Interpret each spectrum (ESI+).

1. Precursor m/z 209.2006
100.1119 16 C6H14N+
110.0963 1 C7H12N+ loss of C6H13N
124.1118 1
139.1227 4 C8H15N2+ loss of C5H10
152.1429 1 C10H18N+ loss of C3H7N
153.1383 2 C9H17N2+ loss of C4H8
166.1586 1 C11H20N+ loss of C2H5N
182.1899 7 C12H24N+ loss of HCN
209.2006 100 C13H25N2+ (precursor)
Call: Ion C13H25N2+, likely [M+H]+ of C13H24N2; structure open. Estimated probability 0.82. RT 4486 s.

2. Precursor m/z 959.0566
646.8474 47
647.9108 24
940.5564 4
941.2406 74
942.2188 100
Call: Not annotated. RT 4553 s.

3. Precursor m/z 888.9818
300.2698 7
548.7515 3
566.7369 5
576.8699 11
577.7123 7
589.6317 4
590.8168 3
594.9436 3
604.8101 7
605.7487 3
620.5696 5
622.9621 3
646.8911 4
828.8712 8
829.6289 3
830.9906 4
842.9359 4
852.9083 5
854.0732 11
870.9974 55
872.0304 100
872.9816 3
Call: No confident match or formula. RT 4472 s.

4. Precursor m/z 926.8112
91.0541 22 C7H7+
95.0854 57 C7H11+
97.1011 23 C7H13+
105.0698 24 C8H9+
109.1010 37 C8H13+
117.0698 18 C9H9+
119.0853 29 C9H11+
121.1011 24 C9H13+
123.1166 20 C9H15+
131.0852 29 C10H11+
133.1009 28 C10H13+
145.1009 17 C11H13+
201.1634 20 C15H21+
203.1791 38 C15H23+
313.2513 21 C22H33O+
339.2885 23 C21H39O3+
341.3042 37 C21H41O3+
579.5339 100 C37H71O4+
605.5491 75 C39H73O4+
625.5179 73 C41H69O4+
627.5339 19 C41H71O4+
653.5488 55 C43H73O4+
Call: triacylglycerol; TG 56:5; C59H104O6; [M+NH4]+. RT 4254 s.

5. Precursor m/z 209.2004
100.1119 14 C6H14N+
110.0963 1
124.1118 1 C8H14N+ loss of C5H11N
139.1227 4 C8H15N2+ loss of C5H10
152.1431 1 C10H18N+ loss of C3H7N
153.1383 2 C9H17N2+ loss of C4H8
166.1586 1 C11H20N+ loss of C2H5N
182.1899 7 C12H24N+ loss of HCN
209.2006 100 C13H25N2+ (precursor)
Call: Ion C13H25N2+, likely [M+H]+ of C13H24N2; structure open. Estimated probability 0.82. RT 4548 s.

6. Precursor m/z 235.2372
118.1224 100 C6H16NO+
179.1062 6
Call: Ion formula C12H31N2O2+; adduct and structure open. Estimated probability 0.97. RT 4636 s.

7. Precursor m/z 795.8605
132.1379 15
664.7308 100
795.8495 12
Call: Unknown. RT 4391 s.

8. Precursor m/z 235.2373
118.1225 100 C6H16NO+
179.1062 6
217.1942 3
Call: Ion formula C12H31N2O2+; adduct and structure open. Estimated probability 0.97. RT 4750 s.

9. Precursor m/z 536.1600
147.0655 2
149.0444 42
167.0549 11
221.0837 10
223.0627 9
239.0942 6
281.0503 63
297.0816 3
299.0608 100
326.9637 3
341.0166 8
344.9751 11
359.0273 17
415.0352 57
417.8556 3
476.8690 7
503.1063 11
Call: No annotation. RT 4625 s.

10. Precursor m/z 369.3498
95.0854 5 C7H11+
109.1009 7 C8H13+
121.1010 3 C9H13+
123.1165 4 C9H15+
133.1009 3 C10H13+
135.1165 11 C10H15+
147.1165 15 C11H15+
149.1321 6 C11H17+
161.1320 14 C12H17+
163.1476 3 C12H19+
175.1477 7 C13H19+
189.1632 5 C14H21+
203.1789 4 C15H23+
215.1789 5 C16H23+
229.1946 3 C17H25+
233.2256 4 C17H29+
243.2101 7 C18H27+
257.2257 4 C19H29+
259.2414 6 C19H31+
273.2568 4 C20H33+ loss of C7H12
287.2727 4 C21H35+ loss of C6H10
369.3506 100 C27H45+ (precursor)
Call: Ion formula C27H45+; adduct and structure open. Class: Steroids and steroid derivatives. Estimated probability 1.00. RT 4243 s.

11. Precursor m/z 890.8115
95.0853 22 C7H11+
97.1009 12 C7H13+
109.1009 15 C8H13+
111.1166 7 C8H15+
121.1009 11 C9H13+
123.1164 10 C9H15+
135.1164 10 C10H15+
137.1319 5 C10H17+
149.1321 5 C11H17+
151.1476 4
247.2412 6 C18H31+
251.2361 5 C17H31O+
265.2516 16 C18H33O+
563.5019 12 C36H67O4+
577.5175 23 C37H69O4+
589.5171 24 C38H69O4+
591.5330 100 C38H71O4+
603.5333 36 C39H71O4+
605.5482 22 C39H73O4+
617.5484 24 C40H73O4+
619.5643 6 C40H75O4+
631.5641 6 C41H75O4+
Call: Lipid: TG 53:2 (C56H104O6, [M+NH4]+). RT 4271 s.

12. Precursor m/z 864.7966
95.0854 29 C7H11+
97.1010 15 C7H13+
109.1010 23 C8H13+
111.1166 8 C8H15+
121.1010 6 C9H13+
123.1166 14 C9H15+
135.1163 7 C10H15+
137.1320 8 C10H17+
239.2362 12 C16H31O+
247.2409 5 C18H31+
253.2518 4
265.2516 15 C18H33O+
537.4868 8 C34H65O4+
551.5030 12 C35H67O4+
563.5024 27 C36H67O4+
565.5175 100 C36H69O4+
577.5181 87 C37H69O4+
579.5315 10 C37H71O4+
591.5332 100 C38H71O4+
593.5479 6 C38H73O4+
605.5485 18 C39H73O4+
619.5624 4 C40H75O4+
Call: [M+NH4]+ of TG 51:1, C54H102O6 (rule-based lipid annotation). Only the total of carbons and double bonds is known. RT 4264 s.

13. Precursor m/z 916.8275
95.0854 55 C7H11+
97.1010 31 C7H13+
109.1010 38 C8H13+
111.1166 17 C8H15+
121.1010 27 C9H13+
123.1166 25 C9H15+
135.1165 29 C10H15+
137.1323 12 C10H17+
149.1320 14 C11H17+
265.2517 22 C18H33O+
589.5175 30 C38H69O4+
591.5341 19 C38H71O4+
593.5494 17 C38H73O4+
603.5332 44 C39H71O4+
605.5497 14 C39H73O4+
615.5333 39 C40H71O4+
617.5488 100 C40H73O4+
619.5640 22 C40H75O4+
629.5493 23 C41H73O4+
631.5651 35 C41H75O4+
643.5633 21 C42H75O4+
645.5819 13 C42H77O4+
Call: Lipid: TG 55:3 (C58H106O6, [M+NH4]+). Only the total of carbons and double bonds is known. RT 4281 s.

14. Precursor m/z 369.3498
95.0854 5 C7H11+
109.1010 6 C8H13+
121.1009 3 C9H13+
123.1165 4 C9H15+
135.1165 10 C10H15+
147.1165 14 C11H15+
149.1321 5 C11H17+
161.1320 13 C12H17+
163.1476 3 C12H19+
175.1477 6 C13H19+
189.1632 5 C14H21+
203.1789 4 C15H23+
215.1788 5 C16H23+
229.1946 3 C17H25+
233.2256 4 C17H29+
243.2102 6 C18H27+
247.2414 3 C18H31+
257.2257 4 C19H29+
259.2413 6 C19H31+
273.2569 4 C20H33+ loss of C7H12
287.2727 4 C21H35+ loss of C6H10
369.3506 100 C27H45+ (precursor)
Call: Ion formula C27H45+; adduct and structure open. Class: Steroids and steroid derivatives. Estimated probability 1.00. RT 4303 s.

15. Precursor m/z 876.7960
95.0853 24 C7H11+
97.1009 10 C7H13+
109.1008 18 C8H13+
111.1165 7 C8H15+
121.1007 11 C9H13+
123.1165 10 C9H15+
135.1164 10 C10H15+
137.1318 7 C10H17+
149.1320 6 C11H17+
239.2359 9 C16H31O+
247.2405 4 C18H31+
265.2517 14 C18H33O+
313.2732 7 C19H37O3+
339.2884 5 C21H39O3+
341.3038 4 C21H41O3+
549.4869 7 C35H65O4+
551.5026 5 C35H67O4+
575.5013 37 C37H67O4+
577.5172 100 C37H69O4+
579.5328 30 C37H71O4+
603.5328 71 C39H71O4+
605.5480 21 C39H73O4+
Call: triacylglycerol; TG 52:2; C55H102O6; [M+NH4]+. Only the total of carbons and double bonds is known. RT 4272 s.

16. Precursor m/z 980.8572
91.0542 27 C7H7+
93.0698 33 C7H9+
95.0854 100 C7H11+
97.1010 38 C7H13+
105.0698 31 C8H9+
107.0854 31 C8H11+
109.1010 65 C8H13+
119.0853 30 C9H11+
121.1010 57 C9H13+
123.1166 39 C9H15+
131.0852 36 C10H11+
133.1009 33 C10H13+
135.1166 51 C10H15+
149.1322 28 C11H17+
265.2521 30 C18H33O+
577.5185 66 C37H69O4+
603.5338 30 C39H71O4+
605.5494 47 C39H73O4+
653.5484 44 C43H73O4+
679.5654 47 C45H75O4+
681.5805 94 C45H77O4+
707.5947 48 C47H79O4+
Call: triacylglycerol; TG 60:6; C63H110O6; [M+NH4]+. RT 4282 s.

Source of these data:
Species: Homo sapiens
MS platform: LTQ Orbitrap Velos
Run details: method: lipidomics LC-MS/MS, HSST3 column, positive mode; material: primary lung fibroblasts; treatment: mock infection (control); time: 0 h
Dataset: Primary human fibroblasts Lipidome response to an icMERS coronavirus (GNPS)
